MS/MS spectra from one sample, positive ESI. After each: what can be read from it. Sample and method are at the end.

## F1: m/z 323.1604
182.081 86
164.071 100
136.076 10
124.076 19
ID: Best ion formula, uncertain: C16H23N2O5+. RT = 2.3 min.
Peak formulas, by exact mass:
182.081 C9H12NO3+
164.071 C9H10NO2+
136.076 C8H10NO+
124.076 C7H10NO+

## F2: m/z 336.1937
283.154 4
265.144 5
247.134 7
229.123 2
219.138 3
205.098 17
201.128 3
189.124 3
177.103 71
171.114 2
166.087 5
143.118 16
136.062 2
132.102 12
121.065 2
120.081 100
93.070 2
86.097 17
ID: Likely formula C17H25N3O4 ([M+H]+, ion C17H26N3O4+). RT = 2.3 min.
Peak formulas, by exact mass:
265.144 C15H21O4+
247.134 C15H19O3+
205.098 C11H13N2O2+
177.103 C10H13N2O+
166.087 C9H12NO2+
143.118 C7H15N2O+
132.102 C6H14NO2+
120.081 C8H10N+
86.097 C5H12N+
Ranked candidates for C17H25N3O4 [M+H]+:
Gly-Phe-Leu, CC(C)CC(NC(=O)C(Cc1ccccc1)NC(=O)CN)C(=O)O 20%
Gly-Phe-Ile, CCC(C)C(NC(=O)C(Cc1ccccc1)NC(=O)CN)C(=O)O 6%
Phe-Gly-Leu, CC(C)CC(NC(=O)CNC(=O)C(N)Cc1ccccc1)C(=O)O 3%
none of these 71%

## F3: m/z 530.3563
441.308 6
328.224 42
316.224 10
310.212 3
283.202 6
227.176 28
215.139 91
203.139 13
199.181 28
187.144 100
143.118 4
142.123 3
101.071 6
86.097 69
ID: Likely formula C25H47N5O7 ([M+H]+, ion C25H48N5O7+). Likely class: Carboxylic acids and derivatives. RT = 2.3 min.
Peak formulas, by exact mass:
441.308 C22H41N4O5+
328.224 C16H30N3O4+
316.224 C15H30N3O4+
283.202 C15H27N2O3+
227.176 C12H23N2O2+
215.139 C10H19N2O3+
203.139 C9H19N2O3+
199.181 C11H23N2O+
187.144 C9H19N2O2+
101.071 C4H9N2O+
86.097 C5H12N+

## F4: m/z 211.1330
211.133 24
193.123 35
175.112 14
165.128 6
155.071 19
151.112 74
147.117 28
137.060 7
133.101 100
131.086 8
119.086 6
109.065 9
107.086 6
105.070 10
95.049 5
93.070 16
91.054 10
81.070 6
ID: [M+H]+ of Jasmonic acid (C12H18O3); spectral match. CCC=CCC1C(=O)CCC1CC(=O)O. RT = 2.3 min.
Peak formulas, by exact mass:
211.133 precursor
193.123 C12H17O2+
175.112 C12H15O+
165.128 C11H17O+
155.071 C8H11O3+
151.112 C10H15O+
147.117 C11H15+
137.060 C8H9O2+
133.101 C10H13+
131.086 C10H11+
119.086 C9H11+
109.065 C7H9O+
107.086 C8H11+
105.070 C8H9+
95.049 C6H7O+
93.070 C7H9+
91.054 C7H7+
81.070 C6H9+

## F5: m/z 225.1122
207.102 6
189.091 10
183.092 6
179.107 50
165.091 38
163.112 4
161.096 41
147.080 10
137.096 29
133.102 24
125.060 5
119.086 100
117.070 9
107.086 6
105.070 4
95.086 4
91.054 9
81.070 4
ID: Composition C12H17O4+; not identified further. RT = 2.3 min.
Peak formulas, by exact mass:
207.102 C12H15O3+
189.091 C12H13O2+
179.107 C11H15O2+
165.091 C10H13O2+
161.096 C11H13O+
147.080 C10H11O+
137.096 C9H13O+
133.102 C10H13+
125.060 C7H9O2+
119.086 C9H11+
117.070 C9H9+
107.086 C8H11+
105.070 C8H9+
95.086 C7H11+
91.054 C7H7+

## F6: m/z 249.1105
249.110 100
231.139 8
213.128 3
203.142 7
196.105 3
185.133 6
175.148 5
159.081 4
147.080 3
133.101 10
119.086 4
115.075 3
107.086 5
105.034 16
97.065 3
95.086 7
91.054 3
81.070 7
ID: Composition C12H18NaO4+; not identified further. This ion alone may not settle the call. RT = 2.4 min.
Peak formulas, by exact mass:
249.110 precursor
159.081 C11H11O+
147.080 C10H11O+
133.101 C10H13+
119.086 C9H11+
115.075 C6H11O2+
107.086 C8H11+
105.034 C7H5O+
97.065 C6H9O+
95.086 C7H11+
91.054 C7H7+
81.070 C6H9+

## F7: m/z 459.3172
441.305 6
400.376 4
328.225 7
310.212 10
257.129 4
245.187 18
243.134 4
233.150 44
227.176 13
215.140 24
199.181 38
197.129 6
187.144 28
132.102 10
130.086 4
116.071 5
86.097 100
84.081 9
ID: Likely formula C22H42N4O6 ([M+H]+, ion C22H43N4O6+). Likely class: Polypeptides. RT = 2.4 min.
Peak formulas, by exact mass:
310.212 C16H28N3O3+
245.187 C12H25N2O3+
243.134 C11H19N2O4+
233.150 C10H21N2O4+
227.176 C12H23N2O2+
215.140 C10H19N2O3+
199.181 C11H23N2O+
197.129 C10H17N2O2+
187.144 C9H19N2O2+
132.102 C6H14NO2+
130.086 C6H12NO2+
116.071 C5H10NO2+
86.097 C5H12N+
84.081 C5H10N+

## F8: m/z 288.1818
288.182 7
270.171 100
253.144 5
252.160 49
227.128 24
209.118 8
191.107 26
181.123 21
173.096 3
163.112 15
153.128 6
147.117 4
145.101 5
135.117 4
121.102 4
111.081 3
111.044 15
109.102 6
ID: Likely formula C14H25NO5 ([M+H]+, ion C14H26NO5+). RT = 2.4 min.
Peak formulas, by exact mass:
288.182 precursor
270.171 C14H24NO4+
253.144 C14H21O4+
252.160 C14H22NO3+
227.128 C12H19O4+
209.118 C12H17O3+
191.107 C12H15O2+
181.123 C11H17O2+
163.112 C11H15O+
153.128 C10H17O+
145.101 C11H13+
135.117 C10H15+
111.044 C6H7O2+
109.102 C8H13+
Ranked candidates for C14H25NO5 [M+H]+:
O=C(O)CCCCCCCC(=O)CCC(=O)NCCO 16%
none of these 84%

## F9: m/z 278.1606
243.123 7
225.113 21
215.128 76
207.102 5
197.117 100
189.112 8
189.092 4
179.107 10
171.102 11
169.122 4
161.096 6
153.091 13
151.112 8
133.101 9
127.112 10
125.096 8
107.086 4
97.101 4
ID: Likely formula C12H20O6 ([M+NH4]+, ion C12H24NO6+). RT = 2.5 min.
Peak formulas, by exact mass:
243.123 C12H19O5+
225.113 C12H17O4+
215.128 C11H19O4+
207.102 C12H15O3+
197.117 C11H17O3+
189.112 C9H17O4+
179.107 C11H15O2+
171.102 C9H15O3+
161.096 C11H13O+
153.091 C9H13O2+
151.112 C10H15O+
133.101 C10H13+
127.112 C8H15O+
125.096 C8H13O+
107.086 C8H11+
97.101 C7H13+
Ranked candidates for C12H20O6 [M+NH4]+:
O=C(O)CCCCCCCC(=O)CC(O)C(=O)O (in silico) 14%
8-[(2S,4S)-2,4-dihydroxy-3-oxooxolan-2-yl]octanoic acid, O=C(O)CCCCCCCC1(O)OCC(O)C1=O 9%
none of these 77%

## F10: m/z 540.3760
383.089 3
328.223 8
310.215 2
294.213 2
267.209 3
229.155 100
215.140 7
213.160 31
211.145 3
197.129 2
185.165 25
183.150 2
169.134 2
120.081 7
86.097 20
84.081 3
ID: Likely formula C27H49N5O6 ([M+H]+, ion C27H50N5O6+). RT = 2.5 min.
Peak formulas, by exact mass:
328.223 C16H30N3O4+
229.155 C11H21N2O3+
215.140 C10H19N2O3+
213.160 C11H21N2O2+
185.165 C10H21N2O+
120.081 C8H10N+
86.097 C5H12N+

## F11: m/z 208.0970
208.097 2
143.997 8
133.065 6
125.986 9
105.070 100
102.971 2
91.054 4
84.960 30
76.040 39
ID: Phenylpropionylglycine, C11H13NO3, [M+H]+, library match (level 2). SMILES c1ccccc1CCC(=O)NCC(=O)O. Compound class: Organic acids and derivatives > Carboxylic acids and derivatives. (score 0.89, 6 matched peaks). RT = 2.5 min.
Peak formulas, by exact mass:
208.097 precursor
133.065 C9H9O+
105.070 C8H9+
91.054 C7H7+ benzyl/tropylium
76.040 C2H6NO2+

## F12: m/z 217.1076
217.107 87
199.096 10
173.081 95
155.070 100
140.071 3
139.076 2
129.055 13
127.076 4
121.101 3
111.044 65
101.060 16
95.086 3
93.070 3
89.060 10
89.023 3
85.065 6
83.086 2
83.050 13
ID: Composition C10H17O5+; not identified further. RT = 2.5 min.
Peak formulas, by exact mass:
217.107 precursor
199.096 C10H15O4+
173.081 C8H13O4+
155.070 C8H11O3+
129.055 C6H9O3+
127.076 C7H11O2+
111.044 C6H7O2+
101.060 C5H9O2+
89.060 C4H9O2+
85.065 C5H9O+
83.050 C5H7O+

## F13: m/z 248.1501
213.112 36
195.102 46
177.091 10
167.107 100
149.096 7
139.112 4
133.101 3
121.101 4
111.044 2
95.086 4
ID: Likely formula C11H18O5 ([M+NH4]+, ion C11H22NO5+). RT = 2.5 min.
Peak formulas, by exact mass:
213.112 C11H17O4+
195.102 C11H15O3+
177.091 C11H13O2+
167.107 C10H15O2+
149.096 C10H13O+
139.112 C9H15O+
95.086 C7H11+
Ranked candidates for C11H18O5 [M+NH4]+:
4-oxoundecanedioic acid, O=C(O)CCCCCCC(=O)CCC(=O)O (in silico) 13%
6-oxoundecanedioic acid, O=C(O)CCCCC(=O)CCCCC(=O)O 4%
5-oxoundecanedioic acid, O=C(O)CCCCCC(=O)CCCC(=O)O 3%
none of these 80%

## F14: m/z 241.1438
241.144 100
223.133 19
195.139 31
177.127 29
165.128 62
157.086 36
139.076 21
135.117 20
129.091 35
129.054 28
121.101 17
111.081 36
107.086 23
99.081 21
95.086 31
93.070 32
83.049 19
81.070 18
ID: Likely formula C13H20O4 ([M+H]+, ion C13H21O4+). RT = 2.5 min.
Peak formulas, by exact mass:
241.144 precursor
223.133 C13H19O3+
195.139 C12H19O2+
177.127 C12H17O+
165.128 C11H17O+
157.086 C8H13O3+
139.076 C8H11O2+
135.117 C10H15+
129.091 C7H13O2+
129.054 C6H9O3+
121.101 C9H13+
111.081 C7H11O+
107.086 C8H11+
99.081 C6H11O+
95.086 C7H11+
93.070 C7H9+
83.049 C5H7O+
81.070 C6H9+

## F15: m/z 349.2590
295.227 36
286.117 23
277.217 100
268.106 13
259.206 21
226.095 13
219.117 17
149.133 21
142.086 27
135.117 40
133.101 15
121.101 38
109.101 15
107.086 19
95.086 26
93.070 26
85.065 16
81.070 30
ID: Likely formula C18H36O6 ([M+H]+, ion C18H37O6+). RT = 2.6 min.
Peak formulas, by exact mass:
295.227 C18H31O3+
277.217 C18H29O2+
259.206 C18H27O+
149.133 C11H17+
135.117 C10H15+
133.101 C10H13+
121.101 C9H13+
109.101 C8H13+
107.086 C8H11+
95.086 C7H11+
93.070 C7H9+
85.065 C5H9O+
81.070 C6H9+
Ranked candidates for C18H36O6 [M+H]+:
9,10,12,13-Tetrahydroxyoctadecanoic acid, CCCCCC(O)C(O)CC(O)C(O)CCCCCCCC(=O)O 19%
O=C(O)CCCCCCCC(O)CCC(O)C(O)CCCCCO (in silico) 5%
none of these 76%

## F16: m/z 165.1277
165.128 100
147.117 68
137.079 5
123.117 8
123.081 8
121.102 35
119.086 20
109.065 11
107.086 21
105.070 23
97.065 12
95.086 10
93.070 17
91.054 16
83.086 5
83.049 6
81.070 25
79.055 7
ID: Composition C11H17O+; not identified further. Likely class: Organooxygen compounds. Possibly formed in the source. RT = 2.6 min.
Peak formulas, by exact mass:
165.128 precursor
147.117 C11H15+
123.117 C9H15+
123.081 C8H11O+
121.102 C9H13+
119.086 C9H11+
109.065 C7H9O+
107.086 C8H11+
105.070 C8H9+
97.065 C6H9O+
95.086 C7H11+
93.070 C7H9+
91.054 C7H7+
83.086 C6H11+
83.049 C5H7O+
81.070 C6H9+
79.055 C6H7+

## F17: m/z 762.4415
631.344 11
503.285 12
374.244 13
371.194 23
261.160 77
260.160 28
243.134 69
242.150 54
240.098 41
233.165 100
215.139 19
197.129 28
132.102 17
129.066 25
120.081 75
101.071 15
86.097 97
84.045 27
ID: Likely formula C37H59N7O10 ([M+H]+, ion C37H60N7O10+). RT = 2.6 min.
Peak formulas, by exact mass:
503.285 C25H43O10+
374.244 C21H32N3O3+
371.194 C16H27N4O6+
261.160 C15H21N2O2+
260.160 C11H22N3O4+
243.134 C11H19N2O4+
242.150 C11H20N3O3+
240.098 C10H14N3O4+
233.165 C14H21N2O+
215.139 C10H19N2O3+
197.129 C10H17N2O2+
132.102 C6H14NO2+
129.066 C5H9N2O2+
120.081 C8H10N+
101.071 C4H9N2O+
86.097 C5H12N+
84.045 C4H6NO+

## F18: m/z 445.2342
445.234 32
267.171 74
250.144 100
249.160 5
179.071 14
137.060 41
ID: Likely formula C24H32N2O6 ([M+H]+, ion C24H33N2O6+). RT = 2.7 min.
Peak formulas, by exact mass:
445.234 precursor
267.171 C14H23N2O3+
250.144 C14H20NO3+
249.160 C14H21N2O2+
179.071 C10H11O3+
137.060 C8H9O2+
Ranked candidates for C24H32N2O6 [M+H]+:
JBIR-94, COc1cc(CCC(=O)NCCCCNC(=O)CCc2ccc(O)c(OC)c2)ccc1O 50%
COc1ccc(CCC(=O)NCCCCNC(=O)CCc2ccc(OC)c(O)c2)cc1O (in silico) 5%
none of these 45%

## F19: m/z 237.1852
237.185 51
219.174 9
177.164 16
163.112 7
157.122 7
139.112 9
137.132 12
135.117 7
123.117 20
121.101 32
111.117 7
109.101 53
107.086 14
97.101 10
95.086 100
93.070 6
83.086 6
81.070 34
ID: Composition C15H25O2+; not identified further. RT = 2.7 min.
Peak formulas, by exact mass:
237.185 precursor
219.174 C15H23O+
177.164 C13H21+
163.112 C11H15O+
157.122 C9H17O2+
139.112 C9H15O+
137.132 C10H17+
135.117 C10H15+
123.117 C9H15+
121.101 C9H13+
111.117 C8H15+
109.101 C8H13+
107.086 C8H11+
97.101 C7H13+
95.086 C7H11+
93.070 C7H9+
83.086 C6H11+
81.070 C6H9+

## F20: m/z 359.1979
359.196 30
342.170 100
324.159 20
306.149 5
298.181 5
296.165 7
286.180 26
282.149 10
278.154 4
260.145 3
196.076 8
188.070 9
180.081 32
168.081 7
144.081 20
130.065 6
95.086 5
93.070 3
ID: Likely formula C20H26N2O4 ([M+H]+, ion C20H27N2O4+). RT = 2.7 min.
Peak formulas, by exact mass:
359.196 precursor
342.170 C20H24NO4+
324.159 C20H22NO3+
306.149 C20H20NO2+
298.181 C19H24NO2+
296.165 C19H22NO2+
286.180 C18H24NO2+
282.149 C18H20NO2+
196.076 C13H10NO+
188.070 C11H10NO2+
180.081 C13H10N+
168.081 C12H10N+
144.081 C10H10N+
130.065 C9H8N+
95.086 C7H11+
Ranked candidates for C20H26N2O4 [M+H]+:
O=C(O)CCCCCCCC1NC(C(=O)O)Cc2c1[nH]c1ccccc21 (in silico) 17%
none of these 83%

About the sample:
Source: Mus musculus
Instrument: Q Exactive
Preparation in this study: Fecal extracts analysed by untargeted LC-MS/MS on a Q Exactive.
Sample: medium: normal chow diet; material: feces; treatment: vehicle
Title: BSH diet mouse fecal QE
Keywords: bile, bile salt hydrolase, diet, fecal
Repository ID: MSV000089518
